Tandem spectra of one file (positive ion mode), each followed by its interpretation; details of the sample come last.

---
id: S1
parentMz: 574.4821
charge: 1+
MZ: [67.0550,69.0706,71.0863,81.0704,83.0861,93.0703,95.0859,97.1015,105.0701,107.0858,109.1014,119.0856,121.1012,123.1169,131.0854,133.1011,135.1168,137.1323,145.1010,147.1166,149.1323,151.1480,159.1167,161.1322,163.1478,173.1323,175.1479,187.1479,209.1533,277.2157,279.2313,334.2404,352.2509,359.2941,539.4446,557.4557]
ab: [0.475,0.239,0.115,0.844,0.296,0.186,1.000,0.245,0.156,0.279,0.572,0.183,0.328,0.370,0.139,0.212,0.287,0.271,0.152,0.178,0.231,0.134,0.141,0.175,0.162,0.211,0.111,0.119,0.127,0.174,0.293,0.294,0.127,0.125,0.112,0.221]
label: ["C5H7+","C5H9+","C5H11+","C6H9+","C6H11+","C7H9+","C7H11+","C7H13+","C8H9+","C8H11+","C8H13+","C9H11+","C9H13+","C9H15+","C10H11+","C10H13+","C10H15+","C10H17+","C11H13+","C11H15+","C11H17+","C11H19+","C12H15+","C12H17+","C12H19+","C13H17+","C13H19+","C14H19+","C13H21O2+","C18H29O2+","C18H31O2+",null,null,"C24H39O2+","C36H59O3+ loss of H2O + NH3","C36H61O4+ loss of NH3"]
ID: C36H64NO4+; most likely C36H60O4 as [M+NH4]+. No structure assigned. tR 108 s. CE 30.
Ranked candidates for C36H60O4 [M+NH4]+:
  0.11 CCC=CCC=CCC=CCCCCCCCC(=O)OC(C=CCC=CCCCCC)CCCCCCC(=O)O
  0.04 CCC=CCC=CCC=CCCCCCCCC(=O)OC(C=CC=CCCCCCCCC(=O)O)CCCCC (in silico)
  0.03 CCC=CCC=CCC=CCCCCCCCC(=O)OC(C)CCCC=CCC=CCCCCCCCC(=O)O
  0.03 CCC=CCC=CCC=CCCCCCCCC(=O)OC(CCCCC=CCC=CCCCCC)CCC(=O)O
  0.79 other

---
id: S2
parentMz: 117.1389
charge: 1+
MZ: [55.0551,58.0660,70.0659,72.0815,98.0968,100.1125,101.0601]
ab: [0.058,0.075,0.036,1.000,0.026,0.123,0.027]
label: ["C4H7+ loss of C2H10N2","C3H8N+ loss of C3H9N",null,"C4H10N+ loss of C2H7N",null,"C6H14N+ loss of NH3",null]
ID: Ion formula C6H17N2+; adduct and structure open. Likely class: Organonitrogen compounds. tR 101 s. CE 30.

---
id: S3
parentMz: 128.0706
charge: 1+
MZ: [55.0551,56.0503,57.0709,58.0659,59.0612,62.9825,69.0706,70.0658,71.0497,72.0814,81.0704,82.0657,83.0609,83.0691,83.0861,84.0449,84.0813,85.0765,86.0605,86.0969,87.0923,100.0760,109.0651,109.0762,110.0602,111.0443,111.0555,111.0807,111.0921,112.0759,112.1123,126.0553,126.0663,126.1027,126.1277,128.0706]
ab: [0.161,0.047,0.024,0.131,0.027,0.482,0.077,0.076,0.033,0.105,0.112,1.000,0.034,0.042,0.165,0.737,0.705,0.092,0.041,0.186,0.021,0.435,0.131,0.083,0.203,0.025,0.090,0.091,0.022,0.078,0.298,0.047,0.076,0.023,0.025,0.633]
label: ["C4H7+ loss of C2H3NO2","C3H6N+ loss of C3H4O2",null,"C3H8N+ loss of C3H2O2",null,null,"C5H9+ loss of CHNO2","C4H8N+ loss of C2H2O2",null,"C4H10N+ loss of C2O2",null,"C5H8N+ loss of CH2O2",null,null,null,"C4H6NO+ loss of C2H4O","C5H10N+ loss of CO2",null,"C4H8NO+ loss of C2H2O",null,null,"C5H10NO+ loss of CO",null,null,"C6H8NO+ loss of H2O",null,null,null,null,null,null,null,null,null,null,"C6H10NO2+ (precursor)"]
ID: Ion formula C6H10NO2+; adduct and structure open. tR 79 s. CE 30.

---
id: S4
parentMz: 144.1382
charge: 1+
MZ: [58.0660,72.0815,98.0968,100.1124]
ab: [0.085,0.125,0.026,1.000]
label: ["C3H8N+ loss of C5H10O","C4H10N+ loss of C4H8O",null,"C6H14N+ loss of C2H4O"]
ID: C8H18NO+; most likely C8H17NO as [M+H]+. No structure assigned. tR 72 s. CE 30.
Ranked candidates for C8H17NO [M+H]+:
  0.12 3-(diethylamino)butan-2-one, CCN(CC)C(C)C(C)=O
  0.03 2-ethenoxy-N,N-diethylethanamine, C=COCCN(CC)CC
  0.85 other

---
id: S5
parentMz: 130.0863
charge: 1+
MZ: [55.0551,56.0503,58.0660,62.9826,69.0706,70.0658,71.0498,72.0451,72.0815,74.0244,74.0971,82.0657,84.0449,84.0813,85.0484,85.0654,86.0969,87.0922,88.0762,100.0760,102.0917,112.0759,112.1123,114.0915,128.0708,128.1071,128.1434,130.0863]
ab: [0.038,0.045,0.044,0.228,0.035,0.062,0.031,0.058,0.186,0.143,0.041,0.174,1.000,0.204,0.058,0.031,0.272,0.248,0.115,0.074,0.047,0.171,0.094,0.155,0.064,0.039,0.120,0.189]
label: [null,"C3H6N+ loss of C3H6O2","C3H8N+ loss of C3H4O2",null,null,"C4H8N+ loss of C2H4O2",null,"C3H6NO+ loss of C3H6O","C4H10N+ loss of C2H2O2","C2H4NO2+ loss of C4H8","C4H12N+ loss of C2O2","C5H8N+ loss of CH4O2","C4H6NO+ loss of C2H6O","C5H10N+ loss of CH2O2",null,null,"C5H12N+ loss of CO2",null,"C4H10NO+ loss of C2H2O","C5H10NO+ loss of CH2O","C5H12NO+ loss of CO","C6H10NO+ loss of H2O",null,null,null,null,null,"C6H12NO2+ (precursor)"]
ID: C6H12NO2+; most likely C6H11NO2 as [M+H]+. No structure assigned. tR 77 s. CE 30.

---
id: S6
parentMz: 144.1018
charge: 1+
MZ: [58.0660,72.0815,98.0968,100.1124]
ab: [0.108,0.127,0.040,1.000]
label: ["C3H8N+ loss of C4H6O2","C4H10N+ loss of C3H4O2","C6H12N+ loss of CH2O2","C6H14N+ loss of CO2"]
ID: Ion formula C7H14NO2+; adduct and structure open. tR 68 s. CE 30.

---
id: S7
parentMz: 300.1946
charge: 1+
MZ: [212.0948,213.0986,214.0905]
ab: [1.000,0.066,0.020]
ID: Unassigned. tR 106 s. CE 30.

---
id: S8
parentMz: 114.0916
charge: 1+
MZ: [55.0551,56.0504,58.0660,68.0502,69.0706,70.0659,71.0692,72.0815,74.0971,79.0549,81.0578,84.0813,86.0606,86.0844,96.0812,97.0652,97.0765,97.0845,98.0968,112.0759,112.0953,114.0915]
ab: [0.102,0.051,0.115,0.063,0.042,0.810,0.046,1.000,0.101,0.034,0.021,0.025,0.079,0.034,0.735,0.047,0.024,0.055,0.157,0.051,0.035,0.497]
label: ["C4H7+ loss of C2H5NO","C3H6N+ loss of C3H6O","C3H8N+ loss of C3H4O","C4H6N+ loss of C2H6O","C5H9+ loss of CH3NO","C4H8N+ loss of C2H4O",null,"C4H10N+ loss of C2H2O",null,null,null,null,"C4H8NO+ loss of C2H4",null,"C6H10N+ loss of H2O","C6H9O+ loss of NH3",null,null,null,null,null,"C6H12NO+ (precursor)"]
ID: Ion formula C6H12NO+; adduct and structure open. tR 66 s. CE 30.

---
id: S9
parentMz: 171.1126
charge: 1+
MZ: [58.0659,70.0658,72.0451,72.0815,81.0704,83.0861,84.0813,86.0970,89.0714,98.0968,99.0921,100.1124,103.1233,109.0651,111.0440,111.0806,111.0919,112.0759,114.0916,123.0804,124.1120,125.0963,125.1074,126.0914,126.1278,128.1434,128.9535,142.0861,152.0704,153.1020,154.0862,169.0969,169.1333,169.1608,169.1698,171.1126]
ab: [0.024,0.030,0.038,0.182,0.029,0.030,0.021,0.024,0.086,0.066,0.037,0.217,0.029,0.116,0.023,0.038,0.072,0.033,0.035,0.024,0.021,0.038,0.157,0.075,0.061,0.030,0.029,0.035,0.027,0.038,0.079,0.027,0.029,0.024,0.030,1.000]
label: ["C3H8N+","C4H8N+","C3H6NO+ loss of C5H9NO","C4H10N+ loss of C4H5NO2","C6H9+ loss of C2H6N2O2","C6H11+ loss of C2H4N2O2","C5H10N+ loss of C3H5NO2","C5H12N+ loss of C3H3NO2","C3H9N2O+ loss of C5H6O","C6H12N+ loss of C2H3NO2","C5H11N2+ loss of C3H4O2","C6H14N+ loss of C2HNO2",null,"C7H9O+ loss of CH6N2O","C6H7O2+ loss of C2H8N2","C7H11O+ loss of CH4N2O","C6H11N2+ loss of C2H4O2","C6H10NO+ loss of C2H5NO","C6H12NO+ loss of C2H3NO",null,null,null,"C7H13N2+ loss of CH2O2","C7H12NO+ loss of CH3NO",null,null,null,"C7H12NO2+ loss of CH3N",null,"C8H13N2O+ loss of H2O","C8H12NO2+ loss of NH3",null,null,null,null,"C8H15N2O2+ (precursor)"]
ID: Ion formula C8H15N2O2+; adduct and structure open. tR 69 s. CE 30.

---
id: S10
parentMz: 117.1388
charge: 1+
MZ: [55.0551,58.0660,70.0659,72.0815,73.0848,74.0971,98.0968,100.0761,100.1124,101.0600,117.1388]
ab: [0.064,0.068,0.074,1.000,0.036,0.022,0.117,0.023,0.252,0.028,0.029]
label: ["C4H7+ loss of C2H10N2","C3H8N+ loss of C3H9N",null,"C4H10N+ loss of C2H7N",null,null,null,null,"C6H14N+ loss of NH3",null,"C6H17N2+ (precursor)"]
ID: Ion formula C6H17N2+; adduct and structure open. Likely class: Organonitrogen compounds. tR 66 s. CE 30.

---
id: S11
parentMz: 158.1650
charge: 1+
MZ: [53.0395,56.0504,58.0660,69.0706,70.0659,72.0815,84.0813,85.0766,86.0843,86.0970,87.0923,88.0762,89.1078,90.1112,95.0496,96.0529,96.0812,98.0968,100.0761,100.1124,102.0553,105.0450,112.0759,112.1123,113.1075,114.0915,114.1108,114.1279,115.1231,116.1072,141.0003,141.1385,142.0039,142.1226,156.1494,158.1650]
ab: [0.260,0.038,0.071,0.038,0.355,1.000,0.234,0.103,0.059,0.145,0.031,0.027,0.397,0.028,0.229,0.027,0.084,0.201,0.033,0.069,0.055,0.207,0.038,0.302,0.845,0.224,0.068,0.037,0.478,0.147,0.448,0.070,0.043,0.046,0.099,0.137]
label: ["C4H5+",null,"C3H8N+",null,"C4H8N+ loss of C4H12N2","C4H10N+ loss of C4H10N2","C5H10N+ loss of C3H10N2","C4H9N2+ loss of C4H11N",null,"C5H12N+ loss of C3H8N2",null,null,"C4H13N2+ loss of C4H7N",null,null,null,null,"C6H12N+ loss of C2H8N2",null,"C6H14N+ loss of C2H6N2",null,null,null,"C7H14N+ loss of CH6N2","C6H13N2+ loss of C2H7N",null,null,null,"C6H15N2+ loss of C2H5N",null,null,"C8H17N2+ loss of NH3",null,null,null,"C8H20N3+ (precursor)"]
ID: Ion formula C8H20N3+; adduct and structure open. tR 68 s. CE 30.

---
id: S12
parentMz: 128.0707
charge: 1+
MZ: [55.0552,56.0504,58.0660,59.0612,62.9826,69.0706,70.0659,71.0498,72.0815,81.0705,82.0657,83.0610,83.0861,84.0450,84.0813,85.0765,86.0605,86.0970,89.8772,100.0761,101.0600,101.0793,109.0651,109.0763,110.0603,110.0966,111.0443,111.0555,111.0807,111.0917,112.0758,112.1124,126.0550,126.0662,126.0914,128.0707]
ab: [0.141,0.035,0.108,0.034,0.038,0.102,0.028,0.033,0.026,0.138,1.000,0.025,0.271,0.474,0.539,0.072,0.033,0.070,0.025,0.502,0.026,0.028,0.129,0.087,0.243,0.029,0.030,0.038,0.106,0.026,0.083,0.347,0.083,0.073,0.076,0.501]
label: ["C4H7+ loss of C2H3NO2",null,"C3H8N+ loss of C3H2O2",null,null,"C5H9+ loss of CHNO2",null,null,null,null,"C5H8N+ loss of CH2O2",null,null,"C4H6NO+ loss of C2H4O","C5H10N+ loss of CO2",null,null,null,null,"C5H10NO+ loss of CO",null,null,null,null,"C6H8NO+ loss of H2O",null,null,null,null,null,null,null,null,null,null,"C6H10NO2+ (precursor)"]
ID: Ion formula C6H10NO2+; adduct and structure open. tR 103 s. CE 30.

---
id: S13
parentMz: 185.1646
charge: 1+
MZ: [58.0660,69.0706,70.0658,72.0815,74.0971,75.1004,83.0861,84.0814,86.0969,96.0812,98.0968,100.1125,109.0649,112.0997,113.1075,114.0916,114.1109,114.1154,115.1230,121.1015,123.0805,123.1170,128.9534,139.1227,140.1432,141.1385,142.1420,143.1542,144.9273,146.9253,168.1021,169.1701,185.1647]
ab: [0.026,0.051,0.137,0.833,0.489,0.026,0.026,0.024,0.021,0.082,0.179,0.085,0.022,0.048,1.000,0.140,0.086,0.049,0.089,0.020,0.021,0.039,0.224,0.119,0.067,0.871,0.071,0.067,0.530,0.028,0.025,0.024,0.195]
label: [null,"C5H9+","C4H8N+","C4H10N+","C4H12N+",null,null,null,null,"C6H10N+ loss of C4H11NO","C6H12N+ loss of C4H9NO","C6H14N+ loss of C4H7NO",null,null,"C6H13N2+ loss of C4H8O","C6H12NO+ loss of C4H9N",null,null,"C6H15N2+ loss of C4H6O",null,null,null,null,"C8H15N2+ loss of C2H6O","C9H18N+ loss of CH3NO","C8H17N2+ loss of C2H4O",null,"C8H19N2+ loss of C2H2O",null,null,null,null,"C10H21N2O+ (precursor)"]
ID: Ion formula C10H21N2O+; adduct and structure open. tR 71 s. CE 30.

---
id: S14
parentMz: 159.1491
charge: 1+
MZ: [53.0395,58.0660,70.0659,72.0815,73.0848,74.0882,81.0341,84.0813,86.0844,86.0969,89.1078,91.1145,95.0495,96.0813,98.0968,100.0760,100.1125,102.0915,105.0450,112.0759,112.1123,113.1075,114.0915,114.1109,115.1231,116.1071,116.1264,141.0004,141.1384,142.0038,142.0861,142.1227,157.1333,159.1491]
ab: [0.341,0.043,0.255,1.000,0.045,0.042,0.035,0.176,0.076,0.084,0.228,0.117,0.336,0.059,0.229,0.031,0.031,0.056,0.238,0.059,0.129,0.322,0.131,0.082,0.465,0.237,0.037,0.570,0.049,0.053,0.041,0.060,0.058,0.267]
label: ["C4H5+","C3H8N+","C4H8N+ loss of C4H11NO","C4H10N+ loss of C4H9NO",null,null,null,"C5H10N+ loss of C3H9NO",null,"C5H12N+ loss of C3H7NO","C4H13N2+ loss of C4H6O",null,null,"C6H10N+ loss of C2H9NO","C6H12N+ loss of C2H7NO",null,null,"C5H12NO+ loss of C3H7N",null,null,"C7H14N+ loss of CH5NO","C6H13N2+ loss of C2H6O","C6H12NO+ loss of C2H7N",null,"C6H15N2+ loss of C2H4O","C6H14NO+ loss of C2H5N",null,null,"C8H17N2+ loss of H2O",null,null,"C8H16NO+ loss of NH3",null,"C8H19N2O+ (precursor)"]
ID: C8H19N2O+; most likely C8H18N2O as [M+H]+. No structure assigned. tR 76 s. CE 30.

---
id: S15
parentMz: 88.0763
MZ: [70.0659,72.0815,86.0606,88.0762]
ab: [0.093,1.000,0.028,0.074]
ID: Unknown. tR 101 s. CE 30.

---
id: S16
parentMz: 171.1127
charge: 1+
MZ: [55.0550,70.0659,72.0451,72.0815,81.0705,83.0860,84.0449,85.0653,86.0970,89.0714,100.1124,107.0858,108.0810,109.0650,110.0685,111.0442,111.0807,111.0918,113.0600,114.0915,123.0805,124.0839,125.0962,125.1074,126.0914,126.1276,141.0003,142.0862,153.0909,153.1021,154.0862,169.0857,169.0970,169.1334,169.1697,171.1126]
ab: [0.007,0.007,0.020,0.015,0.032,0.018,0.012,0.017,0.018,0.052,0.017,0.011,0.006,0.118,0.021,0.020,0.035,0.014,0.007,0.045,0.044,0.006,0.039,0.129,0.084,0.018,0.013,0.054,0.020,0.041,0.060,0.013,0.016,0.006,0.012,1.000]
label: ["C4H7+","C4H8N+","C3H6NO+ loss of C5H9NO","C4H10N+ loss of C4H5NO2","C6H9+ loss of C2H6N2O2","C6H11+ loss of C2H4N2O2","C4H6NO+ loss of C4H9NO","C5H9O+ loss of C3H6N2O","C5H12N+ loss of C3H3NO2","C3H9N2O+ loss of C5H6O","C6H14N+ loss of C2HNO2",null,"C7H10N+ loss of CH5NO2","C7H9O+ loss of CH6N2O",null,"C6H7O2+ loss of C2H8N2","C7H11O+ loss of CH4N2O","C6H11N2+ loss of C2H4O2","C6H9O2+ loss of C2H6N2","C6H12NO+ loss of C2H3NO",null,null,null,"C7H13N2+ loss of CH2O2","C7H12NO+ loss of CH3NO",null,null,"C7H12NO2+ loss of CH3N",null,"C8H13N2O+ loss of H2O","C8H12NO2+ loss of NH3",null,null,null,null,"C8H15N2O2+ (precursor)"]
ID: Ion formula C8H15N2O2+; adduct and structure open. tR 100 s. CE 30.

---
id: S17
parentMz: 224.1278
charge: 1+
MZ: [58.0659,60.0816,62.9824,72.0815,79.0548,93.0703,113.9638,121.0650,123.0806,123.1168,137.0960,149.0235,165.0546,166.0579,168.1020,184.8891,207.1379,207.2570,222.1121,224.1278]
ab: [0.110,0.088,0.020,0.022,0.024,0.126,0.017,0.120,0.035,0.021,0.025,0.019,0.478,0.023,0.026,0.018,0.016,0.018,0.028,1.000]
label: ["C3H8N+","C3H10N+",null,"C4H10N+","C6H7+","C7H9+",null,"C8H9O+","C8H11O+","C9H15+","C9H13O+ loss of C3H5NO2",null,"C9H9O3+ loss of C3H9N",null,"C9H14NO2+ loss of C3H4O",null,null,null,null,"C12H18NO3+ (precursor)"]
ID: Ion formula C12H18NO3+; adduct and structure open. tR 104 s. CE 30.

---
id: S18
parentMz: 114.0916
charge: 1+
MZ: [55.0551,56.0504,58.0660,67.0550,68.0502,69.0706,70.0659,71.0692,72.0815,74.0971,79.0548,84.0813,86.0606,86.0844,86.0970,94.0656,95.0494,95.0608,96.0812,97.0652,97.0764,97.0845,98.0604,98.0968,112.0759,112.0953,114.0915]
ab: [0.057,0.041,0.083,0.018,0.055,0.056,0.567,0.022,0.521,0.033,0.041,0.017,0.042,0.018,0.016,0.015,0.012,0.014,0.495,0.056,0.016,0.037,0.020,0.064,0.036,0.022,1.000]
label: ["C4H7+ loss of C2H5NO","C3H6N+ loss of C3H6O","C3H8N+ loss of C3H4O",null,"C4H6N+ loss of C2H6O","C5H9+ loss of CH3NO","C4H8N+ loss of C2H4O",null,"C4H10N+ loss of C2H2O",null,"C6H7+ loss of H2O + NH3",null,"C4H8NO+ loss of C2H4",null,null,null,null,null,"C6H10N+ loss of H2O","C6H9O+ loss of NH3",null,null,null,null,null,null,"C6H12NO+ (precursor)"]
ID: Ion formula C6H12NO+; adduct and structure open. tR 100 s. CE 30.

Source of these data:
Species: Mus musculus gut microbiota
Instrument: Thermo Q Exactive Orbitrap
Study design: Fecal microbiota from mice were cultured anaerobically with 13C-labelled inulin or 13C-cellulose to trace fiber-derived metabolites. The design pairs each mouse sample across the two fibers, and the culture medium was analysed by stable isotope-resolved metabolomics.
Dose: 4 g/L
Treatment: 13C-inulin
Method: HILIC positive mode
Time: 24 h
Material: culture medium of fecal microbiota
Title: Analysis of metabolites in gut microbioal culture media and microbial cells
Repository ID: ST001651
